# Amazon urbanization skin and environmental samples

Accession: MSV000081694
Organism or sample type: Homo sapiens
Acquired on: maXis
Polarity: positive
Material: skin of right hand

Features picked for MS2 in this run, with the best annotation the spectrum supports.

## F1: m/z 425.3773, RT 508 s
Vs (over 70%): 425.3766 [C30H49O+ (precursor)]
S (30 to 70%): 407.3657 [C30H47+ (H2O lost)]
M (10 to 30%): 423.3238 408.3699 271.2437 [C20H31+ (C10H18O lost)] 245.2270 [C18H29+ (C12H20O lost)] 217.1951 [C16H25+] 207.1747 [C14H23O+] 206.1978 205.1936 [C15H25+] 203.1786 [C15H23+] 201.1642 [C15H21+] 191.1790 [C14H23+] 189.1624 [C14H21+] 135.1170 [C10H15+] 121.1018 [C9H13+] 105.0704 [C8H9+] 95.0858 [C7H11+]
-> Composition C30H49O+; not identified further. Estimated probability 1.00.

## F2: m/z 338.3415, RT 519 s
Vs (over 70%): 338.3422 [C22H44NO+ (precursor)]
M (10 to 30%): 321.3151 [C22H41O+ (NH3 lost)]
W (up to 10%): 322.3163 303.3044 [C22H39+ (H2O + NH3 lost)] 254.2489 [C16H32NO+ (C6H12 lost)] 212.2004 [C13H26NO+ (C9H18 lost)] 170.1539 [C10H20NO+ (C12H24 lost)] 163.1483 [C12H19+ (C10H25NO lost)] 149.1326 [C11H17+ (C11H27NO lost)] 142.1215 [C8H16NO+ (C14H28 lost)] 121.1015 [C9H13+] 114.0911 [C6H12NO+] 111.1162 [C8H15+] 109.1023 [C8H13+] 100.0758 [C5H10NO+] 97.1020 [C7H13+] 95.0862 [C7H11+] 93.0694 [C7H9+]
-> Ion C22H44NO+, likely [M+H]+ of C22H43NO; structure open. Estimated probability 0.96.

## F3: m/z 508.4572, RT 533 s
Vs (over 70%): 491.4307 [C28H59O6+ (NH3 lost)]
S (30 to 70%): 492.4300 133.0865
M (10 to 30%): 508.4534 [C28H62NO6+ (precursor)] 239.1484 [C10H23O6+]
W (up to 10%): 506.5359 493.4360 466.8611 466.3463 341.3321 267.2671 [C18H35O+] 239.2357 [C16H31O+] 211.2037 195.1170 177.1106 169.1963 151.0965 [C6H15O4+] 89.0598
-> Ion C28H62NO6+, likely [M+NH4]+ of C28H58O6; structure open. Estimated probability 0.93.
Chance of each structure for C28H58O6 [M+NH4]+: 0.44 2-[2-[2-[2-(2-octadecoxyethoxy)ethoxy]ethoxy]ethoxy]ethanol, CCCCCCCCCCCCCCCCCCOCCOCCOCCOCCOCCO; 0.56 something else

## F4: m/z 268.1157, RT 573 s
Vs (over 70%): 268.1151 [C11H19NNaO5+ (precursor)] 186.1126 [C9H16NO3+ (C2H3NaO2 lost)]
S (30 to 70%): 172.0974 [C8H14NO3+ (C3H5NaO2 lost)]
M (10 to 30%): 101.0606 [C5H9O2+ (C6H10NNaO3 lost)]
W (up to 10%): 253.1091 231.0536 210.1186 200.1251 194.0778 [C8H13NNaO3+ (C3H6O2 lost)] 187.1150 173.0957 155.0797 123.1152 102.0652 99.0439 [C5H7O2+ (C6H12NNaO3 lost)] 87.0453 86.0613 83.0487 [C5H7O+ (C6H12NNaO4 lost)]
-> Ion C11H19NNaO5+, likely [M+Na]+ of C11H19NO5; structure open. Estimated probability 0.92.
Chance of each structure for C11H19NO5 [M+Na]+: 0.11 CCC(=O)OCCN(CCOC(C)=O)C(C)=O (in silico); 0.09 2-[formyl(2-propanoyloxyethyl)amino]ethyl propanoate, CCC(=O)OCCN(C=O)CCOC(=O)CC; 0.80 something else
